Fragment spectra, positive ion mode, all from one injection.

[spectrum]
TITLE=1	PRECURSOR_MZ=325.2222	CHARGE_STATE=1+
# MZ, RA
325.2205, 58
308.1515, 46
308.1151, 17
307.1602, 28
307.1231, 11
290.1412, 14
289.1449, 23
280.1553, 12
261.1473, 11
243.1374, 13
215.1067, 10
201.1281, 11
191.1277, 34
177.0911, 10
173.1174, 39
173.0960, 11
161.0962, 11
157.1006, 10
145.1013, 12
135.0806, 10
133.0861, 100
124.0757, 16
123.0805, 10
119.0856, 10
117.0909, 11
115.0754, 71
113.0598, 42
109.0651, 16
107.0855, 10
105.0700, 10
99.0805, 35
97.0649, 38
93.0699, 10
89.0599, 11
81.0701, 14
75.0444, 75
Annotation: Ion C15H33O7+, likely [M+H]+ of C15H32O7; structure open. RT = 251 s.
Peak formulas, by exact mass: 325.2205: C15H33O7+ (precursor) | 191.1277: C9H19O4+ | 177.0911: C11H13O2+ | 173.1174: C9H17O3+ | 173.0960: C12H13O+ | 161.0962: C11H13O+ | 157.1006: C12H13+ | 145.1013: C11H13+ | 135.0806: C9H11O+ | 133.0861: C6H13O3+ | 123.0805: C8H11O+ | 119.0856: C9H11+ | 117.0909: C6H13O2+ | 115.0754: C6H11O2+ | 113.0598: C6H9O2+ | 109.0651: C7H9O+ | 107.0855: C8H11+ | 105.0700: C8H9+ | 99.0805: C6H11O+ | 97.0649: C6H9O+ | 93.0699: C7H9+ | 89.0599: C4H9O2+ | 81.0701: C6H9+ | 75.0444: C3H7O2+

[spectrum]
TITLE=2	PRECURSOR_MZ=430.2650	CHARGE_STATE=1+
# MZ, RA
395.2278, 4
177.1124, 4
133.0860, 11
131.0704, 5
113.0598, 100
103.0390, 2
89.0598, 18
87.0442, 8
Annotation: Ion C18H40NO10+, likely [M+NH4]+ of C18H36O10; structure open. RT = 250 s.
Peak formulas, by exact mass: 395.2278: C18H35O9+ (H2O + NH3 lost) | 133.0860: C6H13O3+ | 131.0704: C6H11O3+ | 113.0598: C6H9O2+ | 89.0598: C4H9O2+ | 87.0442: C4H7O2+

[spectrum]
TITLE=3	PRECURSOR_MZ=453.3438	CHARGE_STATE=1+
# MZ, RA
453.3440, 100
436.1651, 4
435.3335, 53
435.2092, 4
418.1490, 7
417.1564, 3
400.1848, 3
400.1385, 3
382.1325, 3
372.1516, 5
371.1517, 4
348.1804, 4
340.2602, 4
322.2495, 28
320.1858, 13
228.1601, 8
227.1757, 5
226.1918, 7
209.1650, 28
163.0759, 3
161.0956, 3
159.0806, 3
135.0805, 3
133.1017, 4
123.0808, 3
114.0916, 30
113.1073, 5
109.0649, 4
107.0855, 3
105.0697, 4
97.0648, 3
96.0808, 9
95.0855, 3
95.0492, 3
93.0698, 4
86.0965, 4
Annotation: Ion formula C24H45N4O4+; adduct and structure open. RT = 259 s.
Peak formulas, by exact mass: 453.3440: C24H45N4O4+ (precursor) | 435.3335: C24H43N4O3+ (H2O lost) | 340.2602: C18H34N3O3+ | 322.2495: C18H32N3O2+ | 228.1601: C12H22NO3+ | 227.1757: C12H23N2O2+ | 226.1918: C12H24N3O+ | 209.1650: C12H21N2O+ | 163.0759: C10H11O2+ | 161.0956: C11H13O+ | 159.0806: C11H11O+ | 135.0805: C9H11O+ | 133.1017: C10H13+ | 123.0808: C8H11O+ | 114.0916: C6H12NO+ | 113.1073: C6H13N2+ | 109.0649: C7H9O+ | 107.0855: C8H11+ | 105.0697: C8H9+ | 97.0648: C6H9O+ | 96.0808: C6H10N+ | 95.0855: C7H11+ | 95.0492: C6H7O+ | 93.0698: C7H9+ | 86.0965: C5H12N+

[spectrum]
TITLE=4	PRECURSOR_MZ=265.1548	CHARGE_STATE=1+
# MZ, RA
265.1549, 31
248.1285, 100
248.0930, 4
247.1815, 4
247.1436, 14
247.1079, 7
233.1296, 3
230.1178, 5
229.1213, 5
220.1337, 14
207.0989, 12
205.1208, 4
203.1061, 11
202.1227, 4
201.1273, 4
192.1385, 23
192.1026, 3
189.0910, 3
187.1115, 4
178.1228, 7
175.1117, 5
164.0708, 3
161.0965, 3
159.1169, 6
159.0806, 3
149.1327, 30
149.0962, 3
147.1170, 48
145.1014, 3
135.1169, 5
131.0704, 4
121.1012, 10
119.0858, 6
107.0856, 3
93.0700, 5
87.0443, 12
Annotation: Ion formula C14H21N2O3+; adduct and structure open. RT = 250 s.
Peak formulas, by exact mass: 265.1549: C14H21N2O3+ (precursor) | 248.1285: C14H18NO3+ (NH3 lost) | 247.1436: C14H19N2O2+ (H2O lost) | 230.1178: C14H16NO2+ (H2O + NH3 lost) | 220.1337: C13H18NO2+ (CH3NO lost) | 203.1061: C13H15O2+ (CH6N2O lost) | 192.1385: C12H18NO+ (C2H3NO2 lost) | 187.1115: C13H15O+ (CH6N2O2 lost) | 178.1228: C11H16NO+ (C3H5NO2 lost) | 175.1117: C12H15O+ (C2H6N2O2 lost) | 159.1169: C12H15+ | 149.1327: C11H17+ | 147.1170: C11H15+ | 135.1169: C10H15+ | 131.0704: C6H11O3+ | 119.0858: C9H11+ | 93.0700: C7H9+ | 87.0443: C4H7O2+

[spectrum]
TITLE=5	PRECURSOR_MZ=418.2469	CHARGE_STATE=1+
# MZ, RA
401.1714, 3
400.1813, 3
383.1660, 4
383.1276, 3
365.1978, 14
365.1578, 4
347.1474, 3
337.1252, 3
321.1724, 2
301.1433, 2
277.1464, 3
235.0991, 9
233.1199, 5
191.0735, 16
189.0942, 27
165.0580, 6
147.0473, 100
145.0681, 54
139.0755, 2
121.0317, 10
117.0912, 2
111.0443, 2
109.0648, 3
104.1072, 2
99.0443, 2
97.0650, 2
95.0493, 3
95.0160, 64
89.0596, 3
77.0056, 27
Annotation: Unknown. RT = 242 s

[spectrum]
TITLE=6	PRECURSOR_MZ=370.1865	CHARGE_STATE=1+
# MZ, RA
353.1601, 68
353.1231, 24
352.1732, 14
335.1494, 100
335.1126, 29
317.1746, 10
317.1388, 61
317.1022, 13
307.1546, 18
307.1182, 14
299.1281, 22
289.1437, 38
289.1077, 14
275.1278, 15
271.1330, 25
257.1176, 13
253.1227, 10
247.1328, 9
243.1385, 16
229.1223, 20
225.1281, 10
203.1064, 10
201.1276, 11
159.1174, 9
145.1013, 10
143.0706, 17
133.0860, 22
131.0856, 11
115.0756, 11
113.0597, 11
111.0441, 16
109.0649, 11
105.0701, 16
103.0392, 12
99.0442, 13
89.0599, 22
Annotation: Ion formula C18H28NO7+; adduct and structure open. RT = 244 s.
Peak formulas, by exact mass: 353.1601: C18H25O7+ (NH3 lost) | 335.1494: C18H23O6+ (H2O + NH3 lost) | 317.1388: C18H21O5+ (2 H2O + NH3 lost) | 307.1546: C17H23O5+ (CH5NO2 lost) | 307.1182: C16H19O6+ (C2H9NO lost) | 299.1281: C18H19O4+ (H9NO3 lost) | 289.1437: C17H21O4+ (CH7NO3 lost) | 289.1077: C16H17O5+ (C2H11NO2 lost) | 275.1278: C16H19O4+ (C2H9NO3 lost) | 271.1330: C17H19O3+ (CH9NO4 lost) | 257.1176: C16H17O3+ | 253.1227: C17H17O2+ | 247.1328: C15H19O3+ | 243.1385: C16H19O2+ | 229.1223: C15H17O2+ | 225.1281: C16H17O+ | 203.1064: C13H15O2+ | 201.1276: C14H17O+ | 159.1174: C12H15+ | 145.1013: C11H13+ | 143.0706: C7H11O3+ | 133.0860: C6H13O3+ | 131.0856: C10H11+ | 115.0756: C6H11O2+ | 113.0597: C6H9O2+ | 111.0441: C6H7O2+ | 109.0649: C7H9O+ | 105.0701: C8H9+ | 103.0392: C4H7O3+ | 99.0442: C5H7O2+ | 89.0599: C4H9O2+

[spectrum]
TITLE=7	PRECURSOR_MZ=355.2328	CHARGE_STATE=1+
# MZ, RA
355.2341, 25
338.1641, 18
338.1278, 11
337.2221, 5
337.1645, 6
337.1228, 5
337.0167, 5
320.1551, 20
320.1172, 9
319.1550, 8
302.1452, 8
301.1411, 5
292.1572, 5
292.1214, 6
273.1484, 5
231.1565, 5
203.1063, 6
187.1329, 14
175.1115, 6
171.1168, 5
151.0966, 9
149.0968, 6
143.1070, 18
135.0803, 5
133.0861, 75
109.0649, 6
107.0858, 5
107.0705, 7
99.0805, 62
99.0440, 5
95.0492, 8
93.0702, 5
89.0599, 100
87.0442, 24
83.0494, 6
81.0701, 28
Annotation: Ion C16H35O8+, likely [M+H]+ of C16H34O8; structure open. RT = 258 s.
Peak formulas, by exact mass: 355.2341: C16H35O8+ (precursor) | 337.2221: C16H33O7+ (H2O lost) | 187.1329: C10H19O3+ | 175.1115: C12H15O+ | 171.1168: C13H15+ | 151.0966: C6H15O4+ | 149.0968: C10H13O+ | 143.1070: C8H15O2+ | 135.0803: C9H11O+ | 133.0861: C6H13O3+ | 109.0649: C7H9O+ | 107.0858: C8H11+ | 107.0705: C4H11O3+ | 99.0805: C6H11O+ | 99.0440: C5H7O2+ | 95.0492: C6H7O+ | 93.0702: C7H9+ | 89.0599: C4H9O2+ | 87.0442: C4H7O2+ | 83.0494: C5H7O+ | 81.0701: C6H9+

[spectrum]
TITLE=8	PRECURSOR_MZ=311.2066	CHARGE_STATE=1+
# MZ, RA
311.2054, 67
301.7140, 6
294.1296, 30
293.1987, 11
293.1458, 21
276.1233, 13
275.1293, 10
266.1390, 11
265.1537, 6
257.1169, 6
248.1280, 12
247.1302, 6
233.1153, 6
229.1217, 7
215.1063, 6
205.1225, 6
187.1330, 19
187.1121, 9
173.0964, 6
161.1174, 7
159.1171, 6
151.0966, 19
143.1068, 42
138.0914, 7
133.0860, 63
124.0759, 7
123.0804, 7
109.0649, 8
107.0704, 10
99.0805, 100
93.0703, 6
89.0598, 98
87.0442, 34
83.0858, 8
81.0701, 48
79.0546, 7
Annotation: Ion C14H31O7+, likely [M+H]+ of C14H30O7; structure open. RT = 239 s.
Peak formulas, by exact mass: 311.2054: C14H31O7+ (precursor) | 161.1174: C8H17O3+ | 159.1171: C12H15+ | 151.0966: C6H15O4+ | 143.1068: C8H15O2+ | 133.0860: C6H13O3+ | 123.0804: C8H11O+ | 109.0649: C7H9O+ | 107.0704: C4H11O3+ | 99.0805: C6H11O+ | 93.0703: C7H9+ | 89.0598: C4H9O2+ | 87.0442: C4H7O2+ | 83.0858: C6H11+ | 81.0701: C6H9+ | 79.0546: C6H7+

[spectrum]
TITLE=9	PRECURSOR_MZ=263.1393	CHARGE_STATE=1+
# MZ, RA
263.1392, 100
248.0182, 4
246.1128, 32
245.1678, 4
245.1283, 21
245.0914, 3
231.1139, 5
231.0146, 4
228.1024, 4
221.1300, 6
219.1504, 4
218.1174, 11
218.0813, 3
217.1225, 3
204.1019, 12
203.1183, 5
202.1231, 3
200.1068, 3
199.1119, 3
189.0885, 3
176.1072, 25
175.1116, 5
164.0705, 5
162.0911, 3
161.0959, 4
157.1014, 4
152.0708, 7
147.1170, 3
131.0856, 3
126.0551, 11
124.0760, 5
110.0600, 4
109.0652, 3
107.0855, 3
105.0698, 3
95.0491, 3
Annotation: Ion formula C14H19N2O3+; adduct and structure open. RT = 244 s.
Peak formulas, by exact mass: 263.1392: C14H19N2O3+ (precursor) | 246.1128: C14H16NO3+ (NH3 lost) | 245.1283: C14H17N2O2+ (H2O lost) | 231.1139: C13H15N2O2+ (CH4O lost) | 228.1024: C14H14NO2+ (H2O + NH3 lost) | 218.1174: C13H16NO2+ (CH3NO lost) | 218.0813: C12H12NO3+ (C2H7N lost) | 204.1019: C12H14NO2+ (C2H5NO lost) | 203.1183: C12H15N2O+ (C2H4O2 lost) | 202.1231: C13H16NO+ (CH3NO2 lost) | 200.1068: C13H14NO+ (CH5NO2 lost) | 176.1072: C11H14NO+ (C3H5NO2 lost) | 175.1116: C12H15O+ (C2H4N2O2 lost) | 164.0705: C9H10NO2+ (C5H9NO lost) | 162.0911: C10H12NO+ | 161.0959: C11H13O+ | 157.1014: C12H13+ | 152.0708: C8H10NO2+ | 147.1170: C11H15+ | 131.0856: C10H11+ | 126.0551: C6H8NO2+ | 124.0760: C7H10NO+ | 110.0600: C6H8NO+ | 109.0652: C7H9O+ | 107.0855: C8H11+ | 105.0698: C8H9+ | 95.0491: C6H7O+

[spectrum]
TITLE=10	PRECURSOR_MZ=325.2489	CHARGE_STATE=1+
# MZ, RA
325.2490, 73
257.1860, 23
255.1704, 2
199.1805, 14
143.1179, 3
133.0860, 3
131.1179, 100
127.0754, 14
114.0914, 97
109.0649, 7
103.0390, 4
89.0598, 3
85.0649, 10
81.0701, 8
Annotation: Ion formula C18H33N2O3+; adduct and structure open. RT = 238 s.
Peak formulas, by exact mass: 325.2490: C18H33N2O3+ (precursor) | 257.1860: C13H25N2O3+ (C5H8 lost) | 199.1805: C11H23N2O+ | 131.1179: C6H15N2O+ | 127.0754: C7H11O2+ | 114.0914: C6H12NO+ | 109.0649: C7H9O+ | 85.0649: C5H9O+ | 81.0701: C6H9+

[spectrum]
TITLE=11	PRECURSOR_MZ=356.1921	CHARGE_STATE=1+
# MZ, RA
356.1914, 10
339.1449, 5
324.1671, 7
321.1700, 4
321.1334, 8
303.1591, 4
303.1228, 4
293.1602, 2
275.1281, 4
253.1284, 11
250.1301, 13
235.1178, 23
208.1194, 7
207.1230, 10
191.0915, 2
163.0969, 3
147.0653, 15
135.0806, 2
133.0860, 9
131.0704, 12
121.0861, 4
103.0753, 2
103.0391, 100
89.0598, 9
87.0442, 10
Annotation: Ion C14H30NO9+, likely [M+NH4]+ of C14H26O9; structure open. RT = 251 s.
Peak formulas, by exact mass: 356.1914: C14H30NO9+ (precursor) | 253.1284: C10H21O7+ | 235.1178: C10H19O6+ | 207.1230: C9H19O5+ | 147.0653: C6H11O4+ | 133.0860: C6H13O3+ | 131.0704: C6H11O3+ | 103.0391: C4H7O3+ | 89.0598: C4H9O2+ | 87.0442: C4H7O2+

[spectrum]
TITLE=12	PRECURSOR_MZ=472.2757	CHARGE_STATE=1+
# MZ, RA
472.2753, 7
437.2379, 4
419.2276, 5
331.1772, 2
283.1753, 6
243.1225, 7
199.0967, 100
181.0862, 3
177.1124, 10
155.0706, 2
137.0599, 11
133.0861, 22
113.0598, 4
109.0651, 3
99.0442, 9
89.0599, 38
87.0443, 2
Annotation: Ion C20H42NO11+, likely [M+NH4]+ of C20H38O11; structure open. RT = 258 s.
Peak formulas, by exact mass: 472.2753: C20H42NO11+ (precursor) | 437.2379: C20H37O10+ (H2O + NH3 lost) | 419.2276: C20H35O9+ (2 H2O + NH3 lost) | 283.1753: C12H27O7+ | 243.1225: C12H19O5+ | 199.0967: C10H15O4+ | 177.1124: C8H17O4+ | 137.0599: C8H9O2+ | 133.0861: C6H13O3+ | 99.0442: C5H7O2+ | 89.0599: C4H9O2+

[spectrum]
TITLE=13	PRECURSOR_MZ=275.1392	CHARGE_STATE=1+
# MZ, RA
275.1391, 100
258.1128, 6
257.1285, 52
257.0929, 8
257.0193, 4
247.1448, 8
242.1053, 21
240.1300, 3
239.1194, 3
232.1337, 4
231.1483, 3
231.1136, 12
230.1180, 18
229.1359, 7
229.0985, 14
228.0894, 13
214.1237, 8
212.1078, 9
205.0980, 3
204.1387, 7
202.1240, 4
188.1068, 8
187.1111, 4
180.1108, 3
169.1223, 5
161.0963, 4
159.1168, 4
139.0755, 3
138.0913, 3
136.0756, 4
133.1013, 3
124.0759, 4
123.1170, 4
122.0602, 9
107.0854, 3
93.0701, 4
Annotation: Ion formula C15H19N2O3+; adduct and structure open. RT = 248 s.
Peak formulas, by exact mass: 275.1391: C15H19N2O3+ (precursor) | 258.1128: C15H16NO3+ (NH3 lost) | 257.1285: C15H17N2O2+ (H2O lost) | 247.1448: C14H19N2O2+ (CO lost) | 242.1053: C14H14N2O2+• | 232.1337: C14H18NO2+ (HNCO lost) | 231.1136: C13H15N2O2+ (C2H4O lost) | 230.1180: C14H16NO2+ (CH3NO lost) | 228.0894: C13H12N2O2+• | 214.1237: C14H16NO+ (CH3NO2 lost) | 212.1078: C14H14NO+ (CH5NO2 lost) | 205.0980: C11H13N2O2+ (C4H6O lost) | 204.1387: C13H18NO+ (C2HNO2 lost) | 188.1068: C12H14NO+ (C3H5NO2 lost) | 187.1111: C13H15O+ (C2H4N2O2 lost) | 161.0963: C11H13O+ | 159.1168: C12H15+ | 139.0755: C8H11O2+ | 138.0913: C8H12NO+ | 136.0756: C8H10NO+ | 133.1013: C10H13+ | 124.0759: C7H10NO+ | 123.1170: C9H15+ | 122.0602: C7H8NO+ | 107.0854: C8H11+ | 93.0701: C7H9+

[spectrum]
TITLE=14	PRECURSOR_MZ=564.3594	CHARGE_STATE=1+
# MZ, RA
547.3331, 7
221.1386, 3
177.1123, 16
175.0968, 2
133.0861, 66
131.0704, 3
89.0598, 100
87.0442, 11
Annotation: C24H50O13, seen as [M+NH4]+. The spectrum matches dodecaethylene glycol, OCCOCCOCCOCCOCCOCCOCCOCCOCCOCCOCCOCCO (MSI level 2). RT = 252 s.
Peak formulas, by exact mass: 547.3331: C24H51O13+ (NH3 lost) | 221.1386: C10H21O5+ (piece *CCOCCOCCOCCOCCO) | 177.1123: C8H17O4+ (piece *CCOCCOCCOCCO) | 175.0968: C8H15O4+ | 133.0861: C6H13O3+ (piece *CCOCCOCCO) | 131.0704: C6H11O3+ | 89.0598: C4H9O2+ (piece *CCOCCO) | 87.0442: C4H7O2+

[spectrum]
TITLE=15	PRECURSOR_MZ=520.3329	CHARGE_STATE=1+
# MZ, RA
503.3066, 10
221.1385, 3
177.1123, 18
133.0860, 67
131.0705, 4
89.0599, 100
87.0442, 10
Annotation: C22H46O12, seen as [M+NH4]+. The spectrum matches undecaethylene glycol, C(CO)OCCOCCOCCOCCOCCOCCOCCOCCOCCOCCO (MSI level 2). RT = 249 s.
Peak formulas, by exact mass: 503.3066: C22H47O12+ (NH3 lost) | 221.1385: C10H21O5+ (piece *CCOCCOCCOCCOCCO) | 177.1123: C8H17O4+ (piece *CCOCCOCCOCCO) | 133.0860: C6H13O3+ (piece *CCOCCOCCO) | 131.0705: C6H11O3+ | 89.0599: C4H9O2+ (piece *CCOCCO) | 87.0442: C4H7O2+

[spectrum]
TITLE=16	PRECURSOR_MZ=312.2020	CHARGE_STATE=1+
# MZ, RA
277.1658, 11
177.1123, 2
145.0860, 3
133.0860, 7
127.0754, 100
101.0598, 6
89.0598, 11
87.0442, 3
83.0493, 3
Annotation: Ion C13H30NO7+, likely [M+NH4]+ of C13H26O7; structure open. RT = 247 s.
Peak formulas, by exact mass: 277.1658: C13H25O6+ (H2O + NH3 lost) | 133.0860: C6H13O3+ | 127.0754: C7H11O2+ | 101.0598: C5H9O2+ | 89.0598: C4H9O2+

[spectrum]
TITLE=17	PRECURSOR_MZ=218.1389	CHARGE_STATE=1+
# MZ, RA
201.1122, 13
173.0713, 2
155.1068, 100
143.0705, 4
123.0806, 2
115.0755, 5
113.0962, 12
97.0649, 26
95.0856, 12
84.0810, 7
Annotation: Ion formula C10H20NO4+; adduct and structure open. RT = 259 s.
Peak formulas, by exact mass: 201.1122: C10H17O4+ (NH3 lost) | 155.1068: C9H15O2+ (CH5NO2 lost) | 115.0755: C6H11O2+ | 113.0962: C7H13O+ | 97.0649: C6H9O+ | 95.0856: C7H11+

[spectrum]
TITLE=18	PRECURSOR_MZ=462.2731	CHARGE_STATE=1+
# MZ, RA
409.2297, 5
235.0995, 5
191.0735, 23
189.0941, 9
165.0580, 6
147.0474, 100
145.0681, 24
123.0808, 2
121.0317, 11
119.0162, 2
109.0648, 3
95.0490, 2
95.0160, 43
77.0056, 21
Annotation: No confident match or formula. RT = 254 s

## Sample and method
Source given for the study: Ocean Environmental Samples
MS platform: Q Exactive
Method: Q Exactive
Title: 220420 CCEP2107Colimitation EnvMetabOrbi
Keywords: Ocean
